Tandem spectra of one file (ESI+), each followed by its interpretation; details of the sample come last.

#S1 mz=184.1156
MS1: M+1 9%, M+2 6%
> 61.0109 0.679 C2H5S+ (C8H13N lost);
> 91.0543 0.074 C7H7+ (C3H11NS lost);
> 93.0699 0.064 C7H9+ (C3H9NS lost);
> 94.0652 0.045 C6H8N+ (C4H10S lost);
> 95.0856 0.156 C7H11+ (C3H7NS lost);
> 108.0808 0.092 C7H10N+ (C3H8S lost);
> 119.0856 0.081 C9H11+ (CH7NS lost);
> 134.0964 1.000 C9H12N+ (CH6S lost);
> 136.1121 0.522 C9H14N+ (CH4S lost);
> 184.1156 0.657 C10H18NS+ precursor
What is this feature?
Ion formula C10H18NS+; adduct and structure open. Confidence 0.94. Observed at 6.6 min. Energy setting: 30.

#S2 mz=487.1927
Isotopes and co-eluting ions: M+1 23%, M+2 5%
> 85.0284 0.084 C4H5O2+;
> 130.0652 0.884 C9H8N+;
> 172.0757 0.054 C11H10NO+;
> 226.0862 0.051 C14H12NO2+;
> 244.0968 0.651 C14H14NO3+;
> 262.1074 0.786 C14H16NO4+;
> 308.1129 1.000 C15H18NO6+ (C6H13NO5 lost)
What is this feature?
Ion formula C21H31N2O11+; adduct and structure open. Confidence 1.00. Observed at 6.3 min. Energy setting: 30.

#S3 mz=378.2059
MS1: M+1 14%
> 84.0809 0.228 C5H10N+;
> 132.0842 1.000 C6H14NS+;
> 378.2058 0.179 C16H32N3O5S+ precursor
Best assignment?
C16H32N3O5S+; most likely C16H31N3O5S as [M+H]+. No structure assigned. Confidence 0.93. Observed at 6.4 min. Energy setting: 30.

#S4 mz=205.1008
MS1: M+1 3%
> 76.0394 0.436 C2H6NO2+ (C6H11NS lost);
> 82.0652 0.115 C5H8N+ (C3H9NO2S lost);
> 87.0263 0.058 C4H7S+ (C4H10N2O2 lost);
> 103.0576 0.061 C5H11S+ (C3H6N2O2 lost);
> 130.0687 0.127 C6H12NS+ (C2H5NO2 lost);
> 131.0526 0.752 C6H11OS+ (C2H6N2O lost);
> 157.0973 0.063 C7H13N2O2+ (CH4S lost);
> 188.0737 0.119 C8H14NO2S+ (NH3 lost);
> 205.1007 1.000 C8H17N2O2S+ precursor
Identity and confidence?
Ion formula C8H17N2O2S+; adduct and structure open. Class: Carboxylic acids and derivatives. Confidence 0.99. Observed at 6.4 min. Energy setting: 30.

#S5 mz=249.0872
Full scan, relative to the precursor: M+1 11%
> 88.0394 0.043 C3H6NO2+ (C9H7NO2 lost);
> 134.0604 0.089 C8H8NO+ (C4H5NO3 lost);
> 146.0601 0.060 C9H8NO+ (C3H5NO3 lost);
> 162.0551 0.293 C9H8NO2+ (C3H5NO2 lost);
> 175.0868 0.140 C10H11N2O+ (C2H2O3 lost);
> 185.0710 0.043 C11H9N2O+ (CH2O2 + H2O lost);
> 203.0815 0.063 C11H11N2O2+ (CH2O2 lost);
> 221.0918 0.096 C11H13N2O3+ (CO lost);
> 231.0772 0.044 C12H11N2O3+ (H2O lost);
> 249.0871 1.000 C12H13N2O4+ precursor
Identity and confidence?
C12H13N2O4+; most likely C12H12N2O4 as [M+H]+. No structure assigned. Confidence 0.71. Observed at 6.5 min. Energy setting: 30.
Structure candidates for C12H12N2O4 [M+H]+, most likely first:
  43% 2-formamido-3-(5-hydroxy-1H-indol-3-yl)propanoic acid, O=CNC(Cc1c[nH]c2ccc(O)cc12)C(=O)O
  57% other

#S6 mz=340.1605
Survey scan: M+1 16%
> 69.0336 0.166 C4H5O+;
> 85.0285 0.900 C4H5O2+;
> 87.0078 0.255 C3H3O3+;
> 97.0285 0.281 C5H5O2+;
> 105.0183 1.000 C3H5O4+;
> 109.0284 0.218 C6H5O2+;
> 127.0390 0.918 C6H7O3+;
> 145.0496 0.450 C6H9O4+ (C7H17NO5 lost);
> 159.0287 0.158 C6H7O5+ (C7H19NO4 lost);
> 231.0502 0.295
Identity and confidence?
C13H26NO9+; most likely C13H22O9 as [M+NH4]+. No structure assigned. Confidence 0.99. Observed at 6.4 min. Energy setting: 30.
Structure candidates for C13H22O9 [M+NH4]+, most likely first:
  11% CCCCOC1OC(COC(=O)CC(=O)O)C(O)C(O)C1O (in silico)
  3% CC(C)COC1OC(COC(=O)CC(=O)O)C(O)C(O)C1O (in silico)
  86% other

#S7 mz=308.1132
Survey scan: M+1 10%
> 118.0653 0.074 C8H8N+ (C7H10O6 lost);
> 130.0652 1.000 C9H8N+ (C6H10O6 lost);
> 158.0601 0.054 C10H8NO+ (C5H10O5 lost);
> 172.0760 0.068 C11H10NO+ (C4H8O5 lost);
> 184.0763 0.047 C12H10NO+ (C3H8O5 lost);
> 214.0857 0.041 C13H12NO2+ (C2H6O4 lost);
> 226.0867 0.051 C14H12NO2+ (CH6O4 lost);
> 244.0969 0.524 C14H14NO3+ (CH2O2 + H2O lost);
> 262.1077 0.345 C14H16NO4+ (CH2O2 lost);
> 308.1133 0.398 C15H18NO6+ precursor
Best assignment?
Ion formula C15H18NO6+; adduct and structure open. Confidence 1.00. Observed at 6.4 min. Energy setting: 30.

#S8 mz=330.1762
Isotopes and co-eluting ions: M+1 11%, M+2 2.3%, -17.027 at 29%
> 89.0598 0.378 C4H9O2+;
> 133.0866 0.050 C6H13O3+ (C6H15NO6 lost);
> 150.0551 0.097 C8H8NO2+ (C4H20O7 lost);
> 151.0966 1.000 C6H15O4+ (C6H13NO5 lost);
> 168.0654 0.063 C8H10NO3+ (C4H18O6 lost)
What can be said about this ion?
Ion formula C12H28NO9+; adduct and structure open. Class: Organooxygen compounds. Confidence 0.99. Observed at 6.5 min. Energy setting: 30.

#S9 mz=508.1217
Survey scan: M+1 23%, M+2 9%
> 127.0240 0.009 C2H7O6+;
> 127.0360 0.008;
> 214.9668 0.006 C3H3O11+;
> 214.9909 0.005;
> 508.1216 1.000 C21H27KNO11+ precursor
Best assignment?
C21H27KNO11+; most likely C21H27NO11 as [M+K]+. No structure assigned. Another ion of the same compound would help confirm this. Confidence 0.93. Observed at 6.3 min. Energy setting: 30.

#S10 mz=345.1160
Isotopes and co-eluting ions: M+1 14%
> 259.1161 0.030 C10H20NaO6+ (C3H2O3 lost);
> 271.0433 0.009 C9H12NaO8+ (C4H10O lost);
> 301.1260 0.131 C12H22NaO7+ (CO2 lost);
> 345.1156 1.000 C13H22NaO9+ precursor
Best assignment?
C13H22NaO9+; most likely C13H22O9 as [M+Na]+. No structure assigned. Confidence 0.99. Observed at 6.5 min. Energy setting: 30.
Structure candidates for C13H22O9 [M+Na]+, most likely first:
  15% CCCCOC1OC(COC(=O)CC(=O)O)C(O)C(O)C1O (in silico)
  3% CCC(C)OC1OC(COC(=O)CC(=O)O)C(O)C(O)C1O (in silico)
  82% other

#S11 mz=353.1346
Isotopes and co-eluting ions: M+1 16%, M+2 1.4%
> 129.0659 0.067 C5H9N2O2+;
> 147.0441 0.060 C9H7O2+;
> 147.0762 0.042 C5H11N2O3+;
> 175.0392 0.330 C10H7O3+ (C6H14N2O4 lost);
> 207.0654 1.000 C11H11O4+ (C5H10N2O3 lost)
Best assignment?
C16H21N2O7+; most likely C16H20N2O7 as [M+H]+. No structure assigned. Class: Carboxylic acids and derivatives. Confidence 1.00. Observed at 6.6 min. Energy setting: 30.
Structure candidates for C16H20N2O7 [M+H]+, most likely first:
  22% COc1cc(C=CC(=O)NC(CCC(N)=O)C(=O)O)cc(OC)c1O (in silico)
  78% other

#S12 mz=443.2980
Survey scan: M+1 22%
> 60.0559 0.024;
> 70.0652 0.047 C4H8N+;
> 86.0965 0.407 C5H12N+;
> 116.0707 0.035 C5H10NO2+;
> 128.1071 0.081 C7H14NO+;
> 156.1137 0.077 C7H14N3O+;
> 158.0925 0.060 C6H12N3O2+;
> 175.1191 0.195 C6H15N4O2+;
> 271.1767 0.128 C12H23N4O3+ (C8H16N2O2 lost);
> 443.2978 1.000 C20H39N6O5+ precursor
Identity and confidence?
C20H39N6O5+; most likely C20H38N6O5 as [M+H]+. No structure assigned. Confidence 0.99. Observed at 6.6 min. Energy setting: 30.
Structure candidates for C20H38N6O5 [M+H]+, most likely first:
  30% Leupeptin acid, CC(=O)NC(CC(C)C)C(=O)NC(CC(C)C)C(=O)NC(CCCN=C(N)N)C(=O)O
  70% other

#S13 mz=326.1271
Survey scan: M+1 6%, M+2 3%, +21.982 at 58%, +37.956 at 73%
> 61.0110 0.058 C2H5S+;
> 82.0652 0.319 C5H8N+;
> 83.0494 0.061 C5H7O+;
> 87.0263 0.220 C4H7S+;
> 94.0655 0.073 C6H8N+;
> 98.0602 0.057 C5H8NO+;
> 99.0262 0.200 C5H7S+;
> 100.0758 0.687 C5H10NO+;
> 146.0635 0.212 C6H12NOS+ (C6H12O6 lost);
> 164.0740 1.000 C6H14NO2S+ (C6H10O5 lost)
Best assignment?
C12H24NO7S+; most likely C12H23NO7S as [M+H]+. No structure assigned. Class: Organooxygen compounds. Confidence 0.98. Observed at 6.3 min. Energy setting: 30.

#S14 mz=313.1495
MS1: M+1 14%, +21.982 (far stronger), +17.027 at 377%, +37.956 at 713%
> 89.0598 0.701 C4H9O2+;
> 133.0864 0.092 C6H13O3+ (C6H12O6 lost);
> 151.0966 1.000 C6H15O4+ (C6H10O5 lost)
Annotation?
C12H25O9+; most likely C12H24O9 as [M+H]+. No structure assigned. Confidence 0.99. Observed at 6.5 min. Energy setting: 30.
Structure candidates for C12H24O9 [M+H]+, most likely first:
  20% OCCOCCOCCOC1OC(CO)C(O)C(O)C1O (in silico)
  80% other

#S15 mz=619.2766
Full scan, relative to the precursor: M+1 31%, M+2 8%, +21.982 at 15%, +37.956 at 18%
> 164.0707 0.264 C9H10NO2+;
> 287.1390 0.167 C16H19N2O3+;
> 311.1392 0.662 C18H19N2O3+;
> 313.1549 0.287 C18H21N2O3+;
> 337.1185 0.314 C19H17N2O4+;
> 339.1342 0.446 C19H19N2O4+;
> 452.2181 1.000 C25H30N3O5+ (C8H9NO3 lost);
> 460.1869 0.324 C26H26N3O5+ (C7H13NO3 lost);
> 478.1971 0.200 C26H28N3O6+ (C7H11NO2 lost);
> 601.2657 0.316 C33H37N4O7+ (H2O lost)
What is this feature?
C33H39N4O8+; most likely C33H38N4O8 as [M+H]+. No structure assigned. Class: Tetrapyrroles and derivatives. Confidence 0.98. Observed at 6.4 min. Energy setting: 30.
Structure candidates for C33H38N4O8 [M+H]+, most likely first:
  17% C=CC1=C(C)C(Cc2[nH]c(C3c4[nH]c(CC5NC(=O)C(C)=C5CCO)c(C)c4C(=O)C3C(=O)O)c(CCC(=O)O)c2C)NC1=O (in silico)
  83% other

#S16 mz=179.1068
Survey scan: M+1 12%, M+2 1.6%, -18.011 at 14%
> 84.0809 0.118;
> 85.0841 0.195;
> 105.0700 0.698 C8H9+ (C3H6O2 lost);
> 123.0805 0.206 C8H11O+ (C3H4O lost);
> 123.1169 0.059 C9H15+ (C2O2 lost);
> 133.1012 1.000 C10H13+ (CH2O2 lost);
> 151.1120 0.061 C10H15O+ (CO lost);
> 161.0960 0.097 C11H13O+ (H2O lost);
> 162.0664 0.144;
> 179.1069 0.154 C11H15O2+ precursor
What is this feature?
The ion is best explained as C11H15O2+. Observed at 6.6 min. Energy setting: 30.

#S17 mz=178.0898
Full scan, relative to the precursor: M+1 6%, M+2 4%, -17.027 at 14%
> 84.0809 1.000 C5H10N+ (C2H6O2S lost);
> 115.0577 0.082 C6H11S+ (CH5NO2 lost);
> 130.0863 0.120 C6H12NO2+ (CH4S lost);
> 132.0842 0.387 C6H14NS+ (CH2O2 lost);
> 161.0632 0.432 C7H13O2S+ (NH3 lost);
> 178.0895 0.071 C7H16NO2S+ precursor
Best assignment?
C7H16NO2S+; most likely C7H15NO2S as [M+H]+. No structure assigned. Class: Carboxylic acids and derivatives. Confidence 1.00. Observed at 6.6 min. Energy setting: 30.
Structure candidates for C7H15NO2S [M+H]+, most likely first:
  19% Dihomomethionine, CSCCCCC(N)C(=O)O
  81% other

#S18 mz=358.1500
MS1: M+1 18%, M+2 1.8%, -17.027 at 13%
> 71.0492 0.091 C4H7O+;
> 99.0442 0.314 C5H7O2+;
> 105.0700 0.416 C8H9+;
> 133.1013 0.456 C10H13+;
> 161.0962 0.632 C11H13O+ (C5H11NO7 lost);
> 163.1118 0.479 C11H15O+ (C5H9NO7 lost);
> 175.0391 0.354 C10H7O3+ (C6H17NO5 lost);
> 179.1068 1.000 C11H15O2+ (C5H9NO6 lost);
> 189.0917 0.100 C12H13O2+ (C4H11NO6 lost);
> 207.0654 0.998 C11H11O4+ (C5H13NO4 lost)
What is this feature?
C16H24NO8+; most likely C16H20O8 as [M+NH4]+. No structure assigned. Confidence 0.97. Observed at 6.6 min. Energy setting: 30.

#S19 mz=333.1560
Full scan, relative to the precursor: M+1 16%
> 84.0446 0.084 C4H6NO+;
> 130.0500 0.273 C5H8NO3+;
> 147.0768 0.052 C5H11N2O3+ (C11H10N2O lost);
> 160.0758 0.436 C10H10NO+ (C6H11N3O3 lost);
> 187.0868 0.091 C11H11N2O+ (C5H10N2O3 lost);
> 205.0975 0.183 C11H13N2O2+ (C5H8N2O2 lost);
> 243.1137 0.059 C14H15N2O2+ (C2H6N2O2 lost);
> 271.1079 0.064 C15H15N2O3+ (CH6N2O lost);
> 316.1292 0.233 C16H18N3O4+ (NH3 lost);
> 333.1559 1.000 C16H21N4O4+ precursor
What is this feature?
C16H21N4O4+; most likely C16H20N4O4 as [M+H]+. No structure assigned. Class: Carboxylic acids and derivatives. Confidence 0.86. Observed at 6.5 min. Energy setting: 30.

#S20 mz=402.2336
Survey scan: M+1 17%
> 89.0598 0.182 C4H9O2+;
> 133.0860 0.128 C6H13O3+;
> 195.1228 1.000 C8H19O5+;
> 402.2331 0.096 C16H36NO10+ precursor
Annotation?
Ion C16H36NO10+; neutral C16H32O10, RDBE 1; structure open. Observed at 6.4 min. Energy setting: 30.

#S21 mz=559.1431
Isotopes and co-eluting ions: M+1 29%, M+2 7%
> 147.0438 0.058 C9H7O2+;
> 157.0110 0.046 C4H6NaO5+;
> 175.0392 0.292 C10H7O3+;
> 205.0498 0.085 C11H9O4+;
> 207.0654 0.481 C11H11O4+;
> 228.0392 0.037;
> 229.0471 0.103 C11H10NaO4+;
> 425.1207 0.522 C21H22NaO8+ (C4H6O5 lost);
> 443.1313 0.131 C21H24NaO9+ (C4H4O4 lost);
> 559.1424 1.000 C25H28NaO13+ precursor
Which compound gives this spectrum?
C25H28NaO13+; most likely C25H28O13 as [M+Na]+. No structure assigned. Confidence 0.99. Observed at 6.3 min. Energy setting: 30.

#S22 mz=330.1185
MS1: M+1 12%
> 150.0551 1.000 C8H8NO2+ (C6H12O6 lost);
> 168.0656 0.726 C8H10NO3+ (C6H10O5 lost)
Annotation?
C14H20NO8+; most likely C14H19NO8 as [M+H]+. No structure assigned. Confidence 0.96. Observed at 6.4 min. Energy setting: 30.

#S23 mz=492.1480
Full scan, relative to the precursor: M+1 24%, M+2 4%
> 123.0308 0.009 C6H5NO2+•;
> 123.0417 0.005 C5H8NaO2+;
> 289.0897 0.013 C10H18NaO8+;
> 330.0979 0.009 C17H16NO6+ (C4H11NaO5 lost);
> 345.0804 0.007 C12H18NaO10+ (C9H9NO lost);
> 361.0746 0.036 C12H18NaO11+ (C9H9N lost);
> 492.1477 1.000 C21H27NNaO11+ precursor
What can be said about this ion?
C21H27NNaO11+; most likely C21H27NO11 as [M+Na]+. No structure assigned. Confidence 0.94. Observed at 6.3 min. Energy setting: 30.
Structure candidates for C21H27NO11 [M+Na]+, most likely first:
  48% O=C1OC(C(CO)OC2OC(CO)C(O)C(O)C2O)C(O)C1(O)Cc1c[nH]c2ccccc12
  52% other

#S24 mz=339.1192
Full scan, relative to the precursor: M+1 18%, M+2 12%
> 119.0492 0.057 C8H7O+;
> 147.0441 0.081 C9H7O2+ (C6H12N2O5 lost);
> 175.0391 0.409 C10H7O3+ (C5H12N2O4 lost);
> 207.0654 1.000 C11H11O4+ (C4H8N2O3 lost)
Annotation?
C15H19N2O7+; most likely C15H18N2O7 as [M+H]+. No structure assigned. Confidence 1.00. Observed at 6.6 min. Energy setting: 30.
Structure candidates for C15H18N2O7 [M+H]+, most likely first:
  17% COc1cc(C=CC(=O)NC(CC(N)=O)C(=O)O)cc(OC)c1O (in silico)
  83% other

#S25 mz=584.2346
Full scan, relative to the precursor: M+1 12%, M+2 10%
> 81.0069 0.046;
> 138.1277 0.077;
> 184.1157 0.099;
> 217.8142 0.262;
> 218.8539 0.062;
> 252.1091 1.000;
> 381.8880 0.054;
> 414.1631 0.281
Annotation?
Unknown. Observed at 6.6 min. Energy setting: 30.

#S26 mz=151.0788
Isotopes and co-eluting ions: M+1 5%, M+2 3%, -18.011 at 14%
> 69.0700 1.000 C5H9+ (CH6O2S lost);
> 87.0805 0.202 C5H11O+ (CH4OS lost);
> 95.0685 0.062;
> 123.0636 0.058;
> 133.0682 0.288 C6H13OS+ (H2O lost);
> 151.0791 0.116 C6H15O2S+ precursor
Which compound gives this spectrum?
C6H15O2S+; most likely C6H14O2S as [M+H]+. No structure assigned. Confidence 0.98. Observed at 6.3 min. Energy setting: 30.
Structure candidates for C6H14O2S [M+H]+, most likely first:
  22% 5-methylsulfinylpentan-1-ol, CS(=O)CCCCCO
  3% CC(O)CC(C)S(C)=O (in silico)
  75% other

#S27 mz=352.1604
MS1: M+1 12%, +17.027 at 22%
> 69.0700 0.828 C5H9+;
> 85.0285 0.708 C4H5O2+;
> 87.0081 0.186 C3H3O3+;
> 97.0285 0.452 C5H5O2+;
> 105.0183 1.000 C3H5O4+;
> 127.0389 0.878 C6H7O3+;
> 145.0496 0.676 C6H9O4+;
> 159.0288 0.176 C6H7O5+ (C8H19NO4 lost);
> 231.0501 0.385;
> 249.0608 0.237 C9H13O8+ (C5H13NO lost)
What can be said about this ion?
C14H26NO9+; most likely C14H22O9 as [M+NH4]+. No structure assigned. Confidence 0.99. Observed at 6.4 min. Energy setting: 30.
Structure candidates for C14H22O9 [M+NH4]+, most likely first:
  10% CC(C)=CCOC1OC(COC(=O)CC(=O)O)C(O)C(O)C1O (in silico)
  4% C=CC(C)(C)OC1OC(COC(=O)CC(=O)O)C(O)C(O)C1O (in silico)
  86% other

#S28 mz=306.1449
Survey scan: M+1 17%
> 130.0500 0.112 C5H8NO3+ (C10H12N2O lost);
> 147.0765 0.154 C5H11N2O3+ (C10H9NO lost);
> 160.0758 1.000 C10H10NO+ (C5H10N2O3 lost)
Which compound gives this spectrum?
C15H20N3O4+; most likely C15H19N3O4 as [M+H]+. No structure assigned. Class: Carboxylic acids and derivatives. Confidence 0.98. Observed at 6.6 min. Energy setting: 30.
Structure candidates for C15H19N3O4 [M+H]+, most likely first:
  10% NC(=O)CCC(NCCc1c[nH]c2ccc(O)cc12)C(=O)O
  7% NC(CCC(=O)NCCc1c[nH]c2ccc(O)cc12)C(=O)O
  83% other

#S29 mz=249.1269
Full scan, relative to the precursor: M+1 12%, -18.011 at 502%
> 74.0601 0.169 C3H8NO+ (C7H13NO2S lost);
> 76.0393 0.066 C2H6NO2+ (C8H15NOS lost);
> 102.0551 0.111 C4H8NO2+ (C6H13NOS lost);
> 120.0656 0.184 C4H10NO3+ (C6H11NS lost);
> 131.0525 0.137 C6H11OS+ (C4H10N2O2 lost);
> 138.0915 0.074 C8H12NO+ (C2H9NO2S lost);
> 184.0970 0.174 C9H14NO3+ (CH7NS lost);
> 205.1007 0.082 C8H17N2O2S+ (C2H4O lost);
> 232.1004 0.154 C10H18NO3S+ (NH3 lost);
> 249.1268 1.000 C10H21N2O3S+ precursor
Annotation?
C10H21N2O3S+; most likely C10H20N2O3S as [M+H]+. No structure assigned. Class: Carboxylic acids and derivatives. Confidence 0.89. Observed at 6.3 min. Energy setting: 30.

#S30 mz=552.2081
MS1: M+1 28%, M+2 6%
> 137.0597 0.217 C8H9O2+;
> 149.0600 0.087 C9H9O2+;
> 161.0591 0.100 C10H9O2+;
> 175.0389 0.281 C10H7O3+;
> 177.0547 0.287 C10H9O3+;
> 201.0548 1.000 C12H9O3+;
> 213.9844 0.385;
> 325.1071 0.791 C19H17O5+;
> 337.1075 0.203;
> 355.1174 0.771 C20H19O6+ (C6H15NO6 lost)
Which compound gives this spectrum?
C26H34NO12+; most likely C26H30O12 as [M+NH4]+. No structure assigned. Confidence 0.98. Observed at 6.6 min. Energy setting: 30.

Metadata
Organism: Arabidopsis thaliana
Mass spectrometer: Thermo Q Exactive HF hybrid Orbitrap
Sample: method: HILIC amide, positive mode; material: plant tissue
Data set: Arabidopsis Nit1 knockout metabolomics
Accession: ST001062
